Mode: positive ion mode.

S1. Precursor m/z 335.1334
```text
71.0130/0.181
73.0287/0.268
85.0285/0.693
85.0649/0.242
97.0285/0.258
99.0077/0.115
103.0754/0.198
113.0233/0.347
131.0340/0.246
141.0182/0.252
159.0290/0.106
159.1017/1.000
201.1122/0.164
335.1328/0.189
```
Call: The ion is C14H23O9+. Confidence 0.98. Retention time: 9.0 min.
Peak formulas, by exact mass: m/z 71.0130 C3H3O2+; m/z 73.0287 C3H5O2+; m/z 85.0285 C4H5O2+; m/z 85.0649 C5H9O+; m/z 97.0285 C5H5O2+; m/z 99.0077 C4H3O3+; m/z 103.0754 C5H11O2+; m/z 113.0233 C5H5O3+; m/z 131.0340 C5H7O4+; m/z 141.0182 C6H5O4+; m/z 159.0290 C6H7O5+; m/z 159.1017 C8H15O3+; m/z 201.1122 C10H17O4+; m/z 335.1328 C14H23O9+ precursor

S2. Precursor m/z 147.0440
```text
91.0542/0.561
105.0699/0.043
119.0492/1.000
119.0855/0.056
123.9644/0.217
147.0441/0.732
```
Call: The ion is C9H7O2+. Confidence 1.00. Retention time: 9.0 min.
Peak formulas, by exact mass: m/z 91.0542 C7H7+ (loss of C2O2); m/z 119.0492 C8H7O+ (loss of CO); m/z 147.0441 C9H7O2+ precursor

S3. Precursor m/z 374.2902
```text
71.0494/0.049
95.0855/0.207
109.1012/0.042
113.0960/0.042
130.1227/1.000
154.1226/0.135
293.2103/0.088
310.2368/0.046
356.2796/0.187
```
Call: C20H40NO5+; most likely C20H39NO5 as [M+H]+. No structure assigned. Confidence 0.91. Retention time: 9.0 min.
Peak formulas, by exact mass: m/z 71.0494 C4H7O+; m/z 95.0855 C7H11+; m/z 109.1012 C8H13+; m/z 113.0960 C7H13O+; m/z 130.1227 C7H16NO+; m/z 154.1226 C9H16NO+; m/z 293.2103 C18H29O3+ (loss of C2H11NO2); m/z 310.2368 C18H32NO3+ (loss of C2H8O2); m/z 356.2796 C20H38NO4+ (loss of H2O)

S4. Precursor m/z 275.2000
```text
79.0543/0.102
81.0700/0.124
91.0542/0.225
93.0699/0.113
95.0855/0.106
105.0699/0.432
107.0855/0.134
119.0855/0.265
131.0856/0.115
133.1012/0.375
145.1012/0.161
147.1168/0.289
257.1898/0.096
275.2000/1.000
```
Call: The ion is C18H27O2+. Class: Fatty Acyls. Confidence 1.00. Retention time: 9.0 min.
Peak formulas, by exact mass: m/z 79.0543 C6H7+; m/z 81.0700 C6H9+; m/z 91.0542 C7H7+; m/z 93.0699 C7H9+; m/z 95.0855 C7H11+; m/z 105.0699 C8H9+; m/z 107.0855 C8H11+; m/z 119.0855 C9H11+; m/z 131.0856 C10H11+; m/z 133.1012 C10H13+; m/z 145.1012 C11H13+; m/z 147.1168 C11H15+; m/z 257.1898 C18H25O+ (loss of H2O); m/z 275.2000 C18H27O2+ precursor

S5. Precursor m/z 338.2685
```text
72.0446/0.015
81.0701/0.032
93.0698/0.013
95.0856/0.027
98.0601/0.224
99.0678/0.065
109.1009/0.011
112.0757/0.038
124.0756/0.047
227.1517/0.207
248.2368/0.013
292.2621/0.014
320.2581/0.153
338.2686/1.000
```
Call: The ion is C20H36NO3+. Confidence 0.99. Retention time: 9.0 min.
Peak formulas, by exact mass: m/z 72.0446 C3H6NO+; m/z 81.0701 C6H9+; m/z 93.0698 C7H9+; m/z 95.0856 C7H11+; m/z 98.0601 C5H8NO+; m/z 109.1009 C8H13+; m/z 112.0757 C6H10NO+; m/z 124.0756 C7H10NO+; m/z 248.2368 C17H30N+ (loss of C3H6O3); m/z 320.2581 C20H34NO2+ (loss of H2O); m/z 338.2686 C20H36NO3+ precursor

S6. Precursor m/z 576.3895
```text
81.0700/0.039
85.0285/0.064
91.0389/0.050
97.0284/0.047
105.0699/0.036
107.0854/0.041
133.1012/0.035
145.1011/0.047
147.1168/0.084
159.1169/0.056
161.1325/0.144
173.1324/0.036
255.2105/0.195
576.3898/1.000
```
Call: C33H54NO7+; most likely C33H53NO7 as [M+H]+. No structure assigned. Class: Steroids and steroid derivatives. Confidence 0.91. Retention time: 9.0 min.
Peak formulas, by exact mass: m/z 81.0700 C6H9+; m/z 85.0285 C4H5O2+; m/z 91.0389 C3H7O3+; m/z 97.0284 C5H5O2+; m/z 105.0699 C8H9+; m/z 107.0854 C8H11+; m/z 133.1012 C10H13+; m/z 145.1011 C11H13+; m/z 147.1168 C11H15+; m/z 159.1169 C12H15+; m/z 161.1325 C12H17+; m/z 173.1324 C13H17+; m/z 255.2105 C19H27+; m/z 576.3898 C33H54NO7+ precursor

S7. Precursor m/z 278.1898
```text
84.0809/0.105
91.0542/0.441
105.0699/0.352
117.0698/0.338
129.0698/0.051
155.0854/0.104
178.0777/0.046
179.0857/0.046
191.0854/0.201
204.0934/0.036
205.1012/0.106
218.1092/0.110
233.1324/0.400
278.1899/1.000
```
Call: Amitriptyline, C20H23N, [M+H]+, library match (level 2). SMILES CN(C)CCC=C1c2ccccc2CCc2ccccc21. Retention time: 9.0 min.
Peak formulas, by exact mass: m/z 84.0809 C5H10N+; m/z 91.0542 C7H7+ benzyl/tropylium; m/z 105.0699 C8H9+; m/z 117.0698 C9H9+; m/z 129.0698 C10H9+; m/z 155.0854 C12H11+; m/z 178.0777 C14H10+•; m/z 179.0857 C14H11+ (loss of C6H13N); m/z 191.0854 C15H11+ (loss of C5H13N); m/z 205.1012 C16H13+ (piece *C=C1c2ccccc2CCc2ccccc21); m/z 218.1092 C17H14+•; m/z 233.1324 C18H17+ (loss of C2H7N); m/z 278.1899 C20H24N+ precursor

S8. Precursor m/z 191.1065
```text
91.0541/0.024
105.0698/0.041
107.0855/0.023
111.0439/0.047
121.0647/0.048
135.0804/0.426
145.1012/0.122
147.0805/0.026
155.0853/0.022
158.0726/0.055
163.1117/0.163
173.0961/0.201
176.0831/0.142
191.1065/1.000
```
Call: C12H15O2+; most likely C12H14O2 as [M+H]+. No structure assigned. Confidence 0.88. Retention time: 9.0 min.
Peak formulas, by exact mass: m/z 91.0541 C7H7+; m/z 105.0698 C8H9+ (loss of C4H6O2); m/z 107.0855 C8H11+ (loss of C4H4O2); m/z 111.0439 C6H7O2+ (loss of C6H8); m/z 121.0647 C8H9O+ (loss of C4H6O); m/z 135.0804 C9H11O+ (loss of C3H4O); m/z 145.1012 C11H13+ (loss of CH2O2); m/z 147.0805 C10H11O+ (loss of C2H4O); m/z 155.0853 C12H11+ (loss of 2 H2O); m/z 158.0726 C11H10O+•; m/z 163.1117 C11H15O+ (loss of CO); m/z 173.0961 C12H13O+ (loss of H2O); m/z 176.0831 C11H12O2+•; m/z 191.1065 C12H15O2+ precursor

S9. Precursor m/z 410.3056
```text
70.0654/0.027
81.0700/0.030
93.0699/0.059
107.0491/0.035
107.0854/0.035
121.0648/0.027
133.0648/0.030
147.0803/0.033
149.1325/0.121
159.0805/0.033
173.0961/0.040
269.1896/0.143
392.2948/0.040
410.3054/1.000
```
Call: Tentative composition C27H40NO2+. This ion alone may not settle the call. Confidence 0.64. Retention time: 9.1 min.
Peak formulas, by exact mass: m/z 70.0654 C4H8N+; m/z 81.0700 C6H9+; m/z 93.0699 C7H9+; m/z 107.0491 C7H7O+; m/z 107.0854 C8H11+; m/z 121.0648 C8H9O+; m/z 133.0648 C9H9O+; m/z 147.0803 C10H11O+; m/z 149.1325 C11H17+; m/z 159.0805 C11H11O+; m/z 173.0961 C12H13O+; m/z 269.1896 C19H25O+; m/z 392.2948 C27H38NO+ (loss of H2O); m/z 410.3054 C27H40NO2+ precursor

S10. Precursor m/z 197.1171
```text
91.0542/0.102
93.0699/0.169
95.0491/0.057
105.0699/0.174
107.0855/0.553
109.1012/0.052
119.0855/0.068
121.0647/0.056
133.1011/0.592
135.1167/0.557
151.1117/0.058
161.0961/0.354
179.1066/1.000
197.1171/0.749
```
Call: Level 2: Loliolide | C11H16O3 | [M+H]+ | CC1(C)CC(O)CC2(C)OC(=O)C=C12. (Organoheterocyclic compounds > Benzofurans). Retention time: 9.1 min.
Peak formulas, by exact mass: m/z 91.0542 C7H7+; m/z 93.0699 C7H9+; m/z 95.0491 C6H7O+; m/z 105.0699 C8H9+ (loss of C3H8O3); m/z 107.0855 C8H11+ (loss of C3H6O3); m/z 109.1012 C8H13+ (loss of C3H4O3); m/z 119.0855 C9H11+ (loss of C2H6O3); m/z 121.0647 C8H9O+ (loss of C3H8O2); m/z 133.1011 C10H13+ (loss of CH2O2 + H2O); m/z 135.1167 C10H15+ (loss of CH2O3); m/z 151.1117 C10H15O+ (loss of CH2O2); m/z 161.0961 C11H13O+ (loss of 2 H2O); m/z 179.1066 C11H15O2+ (loss of H2O); m/z 197.1171 C11H17O3+ precursor

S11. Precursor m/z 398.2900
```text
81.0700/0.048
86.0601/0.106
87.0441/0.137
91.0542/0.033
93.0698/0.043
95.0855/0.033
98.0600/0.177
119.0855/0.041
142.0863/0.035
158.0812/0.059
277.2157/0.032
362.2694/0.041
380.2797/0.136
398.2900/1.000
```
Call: C22H40NO5+; most likely C22H39NO5 as [M+H]+. No structure assigned. Confidence 0.72. Retention time: 9.1 min.
Peak formulas, by exact mass: m/z 81.0700 C6H9+; m/z 86.0601 C4H8NO+; m/z 87.0441 C4H7O2+; m/z 91.0542 C7H7+; m/z 93.0698 C7H9+; m/z 95.0855 C7H11+; m/z 98.0600 C5H8NO+; m/z 119.0855 C9H11+; m/z 142.0863 C7H12NO2+; m/z 158.0812 C7H12NO3+; m/z 277.2157 C18H29O2+; m/z 362.2694 C22H36NO3+ (loss of 2 H2O); m/z 380.2797 C22H38NO4+ (loss of H2O); m/z 398.2900 C22H40NO5+ precursor

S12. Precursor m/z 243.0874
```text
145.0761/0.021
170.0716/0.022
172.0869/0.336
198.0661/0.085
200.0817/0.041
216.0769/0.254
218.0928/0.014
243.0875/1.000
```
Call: Putatively lumichrome (C12H10N4O2, [M+H]+): Cc1cc2nc3nc(O)nc(O)c3nc2cc1C. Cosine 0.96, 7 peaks. Retention time: 9.1 min.
Peak formulas, by exact mass: m/z 145.0761 C9H9N2+ (loss of C3H2N2O2); m/z 170.0716 C10H8N3+ (loss of C2H3NO2); m/z 172.0869 C10H10N3+ (loss of C2HNO2); m/z 198.0661 C11H8N3O+ (loss of CH3NO); m/z 200.0817 C11H10N3O+ (loss of HNCO); m/z 216.0769 C11H10N3O2+ (loss of HCN); m/z 243.0875 C12H11N4O2+ precursor

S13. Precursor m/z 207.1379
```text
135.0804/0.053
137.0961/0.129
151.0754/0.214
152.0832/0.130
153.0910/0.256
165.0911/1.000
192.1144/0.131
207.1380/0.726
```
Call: The ion is C13H19O2+. Confidence 1.00. Retention time: 9.1 min.
Peak formulas, by exact mass: m/z 135.0804 C9H11O+ (loss of C4H8O); m/z 137.0961 C9H13O+ (loss of C4H6O); m/z 151.0754 C9H11O2+ (loss of C4H8); m/z 152.0832 C9H12O2+•; m/z 153.0910 C9H13O2+ (loss of C4H6); m/z 165.0911 C10H13O2+ (loss of C3H6); m/z 192.1144 C12H16O2+•; m/z 207.1380 C13H19O2+ precursor

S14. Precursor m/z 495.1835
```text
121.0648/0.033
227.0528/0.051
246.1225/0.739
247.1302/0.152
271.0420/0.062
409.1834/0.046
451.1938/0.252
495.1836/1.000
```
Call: C22H32NaO11+; most likely C22H32O11 as [M+Na]+. No structure assigned. Confidence 0.95. Retention time: 9.1 min.
Peak formulas, by exact mass: m/z 121.0648 C8H9O+; m/z 227.0528 C8H12NaO6+; m/z 246.1225 C13H19NaO3+•; m/z 247.1302 C13H20NaO3+; m/z 271.0420 C9H12NaO8+; m/z 409.1834 C19H30NaO8+ (loss of C3H2O3); m/z 451.1938 C21H32NaO9+ (loss of CO2); m/z 495.1836 C22H32NaO11+ precursor

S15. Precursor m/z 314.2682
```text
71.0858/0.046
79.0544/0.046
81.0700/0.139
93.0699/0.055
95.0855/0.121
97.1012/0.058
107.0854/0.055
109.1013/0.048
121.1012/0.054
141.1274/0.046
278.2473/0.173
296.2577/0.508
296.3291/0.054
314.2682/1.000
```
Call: The ion is C18H36NO3+. Confidence 0.99. Retention time: 9.1 min.
Peak formulas, by exact mass: m/z 71.0858 C5H11+; m/z 79.0544 C6H7+; m/z 81.0700 C6H9+; m/z 93.0699 C7H9+; m/z 95.0855 C7H11+; m/z 97.1012 C7H13+; m/z 107.0854 C8H11+; m/z 109.1013 C8H13+; m/z 121.1012 C9H13+; m/z 141.1274 C9H17O+; m/z 278.2473 C18H32NO+ (loss of 2 H2O); m/z 296.2577 C18H34NO2+ (loss of H2O); m/z 314.2682 C18H36NO3+ precursor

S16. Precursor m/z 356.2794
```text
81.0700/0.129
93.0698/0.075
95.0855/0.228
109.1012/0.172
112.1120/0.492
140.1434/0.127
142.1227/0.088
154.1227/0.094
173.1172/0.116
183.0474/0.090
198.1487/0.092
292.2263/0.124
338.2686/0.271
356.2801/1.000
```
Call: The ion is C20H38NO4+. Confidence 0.99. Retention time: 9.2 min.
Peak formulas, by exact mass: m/z 81.0700 C6H9+; m/z 93.0698 C7H9+; m/z 95.0855 C7H11+; m/z 109.1012 C8H13+; m/z 112.1120 C7H14N+; m/z 140.1434 C9H18N+; m/z 142.1227 C8H16NO+; m/z 154.1227 C9H16NO+; m/z 173.1172 C9H17O3+; m/z 198.1487 C11H20NO2+; m/z 292.2263 C18H30NO2+ (loss of C2H8O2); m/z 338.2686 C20H36NO3+ (loss of H2O); m/z 356.2801 C20H38NO4+ precursor

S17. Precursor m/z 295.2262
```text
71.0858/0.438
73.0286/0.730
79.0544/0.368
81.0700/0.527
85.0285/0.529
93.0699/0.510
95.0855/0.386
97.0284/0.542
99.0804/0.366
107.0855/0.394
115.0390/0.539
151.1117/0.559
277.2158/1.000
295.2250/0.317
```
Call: Tentative: FA 18:3;O (C18H30O3, [M+H]+). Only the carbons, unsaturation and extra oxygens of the chain are known. Belongs to fatty acid. Retention time: 9.2 min.
Peak formulas, by exact mass: m/z 71.0858 C5H11+; m/z 79.0544 C6H7+; m/z 81.0700 C6H9+; m/z 93.0699 C7H9+; m/z 95.0855 C7H11+; m/z 99.0804 C6H11O+; m/z 107.0855 C8H11+; m/z 151.1117 C10H15O+; m/z 277.2158 C18H29O2+ (loss of H2O); m/z 295.2250 C18H31O3+ precursor

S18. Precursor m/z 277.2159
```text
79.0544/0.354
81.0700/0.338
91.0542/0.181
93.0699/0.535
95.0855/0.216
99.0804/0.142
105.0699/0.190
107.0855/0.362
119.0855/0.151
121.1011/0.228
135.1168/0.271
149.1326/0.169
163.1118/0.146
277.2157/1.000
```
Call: The ion is C18H29O2+. Confidence 1.00. Retention time: 9.2 min.
Peak formulas, by exact mass: m/z 79.0544 C6H7+; m/z 81.0700 C6H9+; m/z 91.0542 C7H7+; m/z 93.0699 C7H9+; m/z 95.0855 C7H11+; m/z 99.0804 C6H11O+; m/z 105.0699 C8H9+; m/z 107.0855 C8H11+; m/z 119.0855 C9H11+; m/z 121.1011 C9H13+; m/z 135.1168 C10H15+; m/z 149.1326 C11H17+; m/z 163.1118 C11H15O+; m/z 277.2157 C18H29O2+ precursor

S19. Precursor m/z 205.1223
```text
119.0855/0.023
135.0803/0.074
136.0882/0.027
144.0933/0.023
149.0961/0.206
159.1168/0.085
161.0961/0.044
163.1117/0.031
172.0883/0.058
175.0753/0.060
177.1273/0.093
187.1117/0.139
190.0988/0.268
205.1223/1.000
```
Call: The ion is C13H17O2+. Confidence 1.00. Retention time: 9.2 min.
Peak formulas, by exact mass: m/z 119.0855 C9H11+ (loss of C4H6O2); m/z 135.0803 C9H11O+ (loss of C4H6O); m/z 136.0882 C9H12O+•; m/z 149.0961 C10H13O+ (loss of C3H4O); m/z 159.1168 C12H15+ (loss of CH2O2); m/z 161.0961 C11H13O+ (loss of C2H4O); m/z 163.1117 C11H15O+ (loss of C2H2O); m/z 172.0883 C12H12O+•; m/z 175.0753 C11H11O2+ (loss of C2H6); m/z 177.1273 C12H17O+ (loss of CO); m/z 187.1117 C13H15O+ (loss of H2O); m/z 190.0988 C12H14O2+•; m/z 205.1223 C13H17O2+ precursor

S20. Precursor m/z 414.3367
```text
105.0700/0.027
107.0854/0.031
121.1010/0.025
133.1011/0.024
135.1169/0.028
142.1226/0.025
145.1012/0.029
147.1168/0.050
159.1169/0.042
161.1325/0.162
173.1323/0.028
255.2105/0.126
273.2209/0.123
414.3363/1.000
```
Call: C27H44NO2+; most likely C27H43NO2 as [M+H]+. No structure assigned. Class: Steroids and steroid derivatives. Confidence 0.72. Retention time: 9.2 min.
Peak formulas, by exact mass: m/z 105.0700 C8H9+; m/z 107.0854 C8H11+; m/z 121.1010 C9H13+; m/z 133.1011 C10H13+; m/z 135.1169 C10H15+; m/z 142.1226 C8H16NO+; m/z 145.1012 C11H13+; m/z 147.1168 C11H15+; m/z 159.1169 C12H15+; m/z 161.1325 C12H17+; m/z 173.1323 C13H17+; m/z 255.2105 C19H27+; m/z 273.2209 C19H29O+; m/z 414.3363 C27H44NO2+ precursor
Ranked candidates for C27H43NO2 [M+H]+: 0.10 CC1CNC2=C(C1)OC1CC3C4CCC5CC(O)CCC5(C)C4CCC3(C)C1C2C; 0.07 CC1C=CC2(NC1)OC1CC3C4CCC5CC(O)CCC5(C)C4CCC3(C)C1C2C (in silico); 0.04 CC1CN=C(C(C)C2CCC3C4CCC5CC(O)CCC5(C)C4CCC23C)C(=O)C1; 0.79 something else

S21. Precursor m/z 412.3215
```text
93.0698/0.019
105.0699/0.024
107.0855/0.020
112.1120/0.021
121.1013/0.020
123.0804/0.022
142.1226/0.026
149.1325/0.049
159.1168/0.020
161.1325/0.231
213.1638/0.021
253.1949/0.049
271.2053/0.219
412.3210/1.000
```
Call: The ion is C27H42NO2+. Confidence 0.91. Retention time: 9.2 min.
Peak formulas, by exact mass: m/z 93.0698 C7H9+; m/z 105.0699 C8H9+; m/z 107.0855 C8H11+; m/z 112.1120 C7H14N+; m/z 121.1013 C9H13+; m/z 123.0804 C8H11O+; m/z 142.1226 C8H16NO+; m/z 149.1325 C11H17+; m/z 159.1168 C12H15+; m/z 161.1325 C12H17+; m/z 213.1638 C16H21+; m/z 253.1949 C19H25+; m/z 271.2053 C19H27O+; m/z 412.3210 C27H42NO2+ precursor

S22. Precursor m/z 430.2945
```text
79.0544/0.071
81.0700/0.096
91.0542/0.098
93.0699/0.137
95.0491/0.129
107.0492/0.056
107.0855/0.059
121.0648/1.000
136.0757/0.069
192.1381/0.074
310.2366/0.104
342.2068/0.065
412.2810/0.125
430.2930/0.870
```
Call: The ion is C26H40NO4+. Confidence 0.99. Retention time: 9.2 min.
Peak formulas, by exact mass: m/z 79.0544 C6H7+; m/z 81.0700 C6H9+; m/z 91.0542 C7H7+; m/z 93.0699 C7H9+; m/z 95.0491 C6H7O+; m/z 107.0492 C7H7O+; m/z 107.0855 C8H11+; m/z 121.0648 C8H9O+; m/z 136.0757 C8H10NO+; m/z 192.1381 C12H18NO+; m/z 310.2366 C18H32NO3+; m/z 342.2068 C21H28NO3+ (loss of C5H12O); m/z 430.2930 C26H40NO4+ precursor

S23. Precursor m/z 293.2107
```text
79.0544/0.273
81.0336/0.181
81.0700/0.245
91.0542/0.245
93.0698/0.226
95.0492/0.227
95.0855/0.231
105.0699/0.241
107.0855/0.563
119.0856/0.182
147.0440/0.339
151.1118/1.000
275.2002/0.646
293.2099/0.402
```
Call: The ion is C18H29O3+. Confidence 1.00. Retention time: 9.2 min.
Peak formulas, by exact mass: m/z 79.0544 C6H7+; m/z 81.0336 C5H5O+; m/z 81.0700 C6H9+; m/z 91.0542 C7H7+; m/z 93.0698 C7H9+; m/z 95.0492 C6H7O+; m/z 95.0855 C7H11+; m/z 105.0699 C8H9+; m/z 107.0855 C8H11+; m/z 119.0856 C9H11+; m/z 147.0440 C9H7O2+; m/z 151.1118 C10H15O+; m/z 275.2002 C18H27O2+ (loss of H2O); m/z 293.2099 C18H29O3+ precursor

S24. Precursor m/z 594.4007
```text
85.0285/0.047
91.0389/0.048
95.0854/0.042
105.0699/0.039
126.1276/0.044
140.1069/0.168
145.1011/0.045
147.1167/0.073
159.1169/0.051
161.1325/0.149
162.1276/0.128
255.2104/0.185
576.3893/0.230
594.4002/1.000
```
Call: C33H56NO8+; most likely C33H55NO8 as [M+H]+. No structure assigned. Class: Steroids and steroid derivatives. Confidence 0.96. Retention time: 9.3 min.
Peak formulas, by exact mass: m/z 85.0285 C4H5O2+; m/z 91.0389 C3H7O3+; m/z 95.0854 C7H11+; m/z 105.0699 C8H9+; m/z 126.1276 C8H16N+; m/z 140.1069 C8H14NO+; m/z 145.1011 C11H13+; m/z 147.1167 C11H15+; m/z 159.1169 C12H15+; m/z 161.1325 C12H17+; m/z 162.1276 C11H16N+; m/z 255.2104 C19H27+; m/z 576.3893 C33H54NO7+ (loss of H2O); m/z 594.4002 C33H56NO8+ precursor

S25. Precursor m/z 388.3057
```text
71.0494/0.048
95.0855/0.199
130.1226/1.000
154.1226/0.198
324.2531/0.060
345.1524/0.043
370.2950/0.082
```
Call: C21H42NO5+; most likely C21H41NO5 as [M+H]+. No structure assigned. Class: Fatty Acyls. Confidence 0.90. Retention time: 9.3 min.
Peak formulas, by exact mass: m/z 71.0494 C4H7O+; m/z 95.0855 C7H11+; m/z 130.1226 C7H16NO+; m/z 154.1226 C9H16NO+; m/z 324.2531 C19H34NO3+ (loss of C2H8O2); m/z 370.2950 C21H40NO4+ (loss of H2O)

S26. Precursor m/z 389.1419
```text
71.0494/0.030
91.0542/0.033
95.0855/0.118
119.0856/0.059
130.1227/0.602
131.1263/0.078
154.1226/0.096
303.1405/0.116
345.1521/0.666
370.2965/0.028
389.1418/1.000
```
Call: C15H26NaO10+; most likely C15H26O10 as [M+Na]+. No structure assigned. Confidence 0.95. Retention time: 9.3 min.
Peak formulas, by exact mass: m/z 71.0494 C4H7O+; m/z 91.0542 C7H7+; m/z 95.0855 C7H11+; m/z 119.0856 C9H11+; m/z 303.1405 C12H24NaO7+ (loss of C3H2O3); m/z 345.1521 C14H26NaO8+ (loss of CO2); m/z 389.1418 C15H26NaO10+ precursor

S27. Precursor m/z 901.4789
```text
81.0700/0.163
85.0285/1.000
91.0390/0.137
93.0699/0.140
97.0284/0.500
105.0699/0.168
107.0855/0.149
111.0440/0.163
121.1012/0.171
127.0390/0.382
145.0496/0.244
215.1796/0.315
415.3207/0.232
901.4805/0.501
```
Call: The ion is C45H73O18+. Class: Steroids and steroid derivatives. Confidence 0.92. Retention time: 9.3 min.
Peak formulas, by exact mass: m/z 81.0700 C6H9+; m/z 85.0285 C4H5O2+; m/z 91.0390 C3H7O3+; m/z 93.0699 C7H9+; m/z 97.0284 C5H5O2+; m/z 105.0699 C8H9+; m/z 107.0855 C8H11+; m/z 111.0440 C6H7O2+; m/z 121.1012 C9H13+; m/z 127.0390 C6H7O3+; m/z 145.0496 C6H9O4+; m/z 215.1796 C16H23+; m/z 415.3207 C27H43O3+; m/z 901.4805 C45H73O18+ precursor

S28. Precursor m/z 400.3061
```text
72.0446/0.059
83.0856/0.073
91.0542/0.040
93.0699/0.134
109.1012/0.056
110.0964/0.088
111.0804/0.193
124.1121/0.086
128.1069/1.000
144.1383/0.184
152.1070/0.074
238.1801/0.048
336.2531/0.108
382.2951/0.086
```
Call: Tentative composition C22H42NO5+. Confidence 0.50. Retention time: 9.4 min.
Peak formulas, by exact mass: m/z 72.0446 C3H6NO+; m/z 83.0856 C6H11+; m/z 91.0542 C7H7+; m/z 93.0699 C7H9+; m/z 109.1012 C8H13+; m/z 110.0964 C7H12N+; m/z 111.0804 C7H11O+; m/z 124.1121 C8H14N+; m/z 128.1069 C7H14NO+; m/z 144.1383 C8H18NO+; m/z 152.1070 C9H14NO+; m/z 238.1801 C14H24NO2+; m/z 336.2531 C20H34NO3+ (loss of C2H8O2); m/z 382.2951 C22H40NO4+ (loss of H2O)

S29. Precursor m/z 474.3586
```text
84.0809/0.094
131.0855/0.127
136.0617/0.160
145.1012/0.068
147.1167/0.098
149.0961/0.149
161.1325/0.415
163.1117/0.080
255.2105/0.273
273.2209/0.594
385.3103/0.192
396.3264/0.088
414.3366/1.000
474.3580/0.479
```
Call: The ion is C29H48NO4+. Class: Steroids and steroid derivatives. Confidence 1.00. Retention time: 9.4 min.
Peak formulas, by exact mass: m/z 84.0809 C5H10N+; m/z 131.0855 C10H11+; m/z 145.1012 C11H13+; m/z 147.1167 C11H15+; m/z 149.0961 C10H13O+; m/z 161.1325 C12H17+; m/z 163.1117 C11H15O+; m/z 255.2105 C19H27+; m/z 273.2209 C19H29O+; m/z 385.3103 C26H41O2+ (loss of C3H7NO2); m/z 396.3264 C27H42NO+ (loss of C2H6O3); m/z 414.3366 C27H44NO2+ (loss of C2H4O2); m/z 474.3580 C29H48NO4+ precursor

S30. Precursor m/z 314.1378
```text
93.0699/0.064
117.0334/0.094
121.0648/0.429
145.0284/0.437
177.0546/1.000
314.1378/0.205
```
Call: Putatively feruloyltyramine (C18H19NO4, [M+H]+): COc1cc(C=CC(=O)NCCc2ccc(O)cc2)ccc1O. Belongs to Benzenoids / Phenols. Retention time: 9.4 min.
Peak formulas, by exact mass: m/z 93.0699 C7H9+; m/z 117.0334 C8H5O+; m/z 121.0648 C8H9O+ (piece *CCc1ccc(O)cc1); m/z 145.0284 C9H5O2+; m/z 177.0546 C10H9O3+ feruloyl acylium; m/z 314.1378 C18H20NO4+ precursor

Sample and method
Source: Solanum lycopersicum
Instrument: Q Exactive
Time: 24h
Material: Seedling
Extract: methanol-water (1:1)
Method: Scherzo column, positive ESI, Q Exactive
Project: Tomato Endophyte Positive Mode
Repository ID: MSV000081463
